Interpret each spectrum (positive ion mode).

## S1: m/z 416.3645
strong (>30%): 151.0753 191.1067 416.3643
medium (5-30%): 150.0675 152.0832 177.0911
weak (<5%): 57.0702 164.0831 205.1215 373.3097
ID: No confident match or formula. Eluted at 9.4 min.

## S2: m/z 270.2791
strong (>30%): 158.1539 [C9H20NO+] 270.2787 [precursor]
medium (5-30%): 57.0703 [C4H9+] 71.0856 [C5H11+]
weak (<5%): 91.9514 146.9363 259.8258
ID: Ion C17H36NO+, likely [M+H]+ of C17H35NO; structure open. Eluted at 8.7 min.
Ranked candidates for C17H35NO [M+H]+: N,N-bis(2-ethylhexyl)formamide, CCCCC(CC)CN(C=O)CC(CC)CCCC 28% | N,N-dioctylformamide, CCCCCCCCN(C=O)CCCCCCCC 6% | N-octylnonanamide, CCCCCCCCNC(=O)CCCCCCCC 4% | something else 62%

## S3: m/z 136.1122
strong (>30%): 136.1121 [precursor]
weak (<5%): 121.0884 [C8H11N+•] 122.0838 122.9760
ID: Ion formula C9H14N+; adduct and structure open. Eluted at 9.1 min.

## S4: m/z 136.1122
strong (>30%): 136.1121 [precursor]
weak (<5%): 121.0886 [C8H11N+•] 122.0839
ID: Ion formula C9H14N+; adduct and structure open. Eluted at 8.8 min.

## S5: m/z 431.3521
strong (>30%): 167.0703 [C9H11O3+]
medium (5-30%): 57.0702 [C4H9+] 71.0856 [C5H11+] 85.1012 [C6H13+] 151.0754 [C9H11O2+] 165.0546 [C9H9O3+] 165.0910 [C10H13O2+] 193.0859 [C11H13O3+] 207.1015 [C12H15O3+] 431.3513 [precursor]
ID: Ion formula C28H47O3+; adduct and structure open. Eluted at 9.2 min.

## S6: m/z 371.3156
strong (>30%): 101.0597 [C5H9O2+] 111.0441 [C6H7O2+] 129.0548 [C6H9O3+] 147.0652 [C6H11O4+]
medium (5-30%): 57.0703 [C4H9+] 71.0856 [C5H11+] 112.9884 129.8824 257.7263
ID: C22H42O4, seen as [M+H]+. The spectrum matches Di(2-ethylhexyl) adipate, CCCCC(CC)COC(=O)CCCCC(=O)OCC(CC)CCCC (MSI level 2). Eluted at 9.8 min.

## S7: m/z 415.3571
strong (>30%): 151.0753 [C9H11O2+]
medium (5-30%): 150.0674 [C9H10O2+•] 152.0834 177.0909 [C11H13O2+] 191.1066 [C12H15O2+] 205.1229 [C13H17O2+]
weak (<5%): 57.0702 71.0855 164.0833
ID: Level 4: C28H47O2+. Eluted at 9.4 min.

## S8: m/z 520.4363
strong (>30%): 177.0544 [C10H9O3+]
medium (5-30%): 57.0702 [C4H9+] 149.0595 [C9H9O2+] 233.1171 [C14H17O3+]
weak (<5%): 85.1011 291.7462 414.1424 487.7267 505.8756 509.8611
ID: Ion C32H58NO4+, likely [M+NH4]+ of C32H54O4; structure open. Eluted at 9.3 min.

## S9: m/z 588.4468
strong (>30%): 313.2370 [C18H33O4+]
medium (5-30%): 57.0701 [C4H9+] 71.0855 [C5H11+] 101.0597 [C5H9O2+] 111.0440 [C6H7O2+] 129.0545 [C6H9O3+] 147.0653 [C6H11O4+] 201.1120 [C10H17O4+]
weak (<5%): 314.2409
ID: Ion C32H62NO8+, likely [M+NH4]+ of C32H58O8; structure open. Eluted at 10.0 min.

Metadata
Instrument: Q Exactive
Study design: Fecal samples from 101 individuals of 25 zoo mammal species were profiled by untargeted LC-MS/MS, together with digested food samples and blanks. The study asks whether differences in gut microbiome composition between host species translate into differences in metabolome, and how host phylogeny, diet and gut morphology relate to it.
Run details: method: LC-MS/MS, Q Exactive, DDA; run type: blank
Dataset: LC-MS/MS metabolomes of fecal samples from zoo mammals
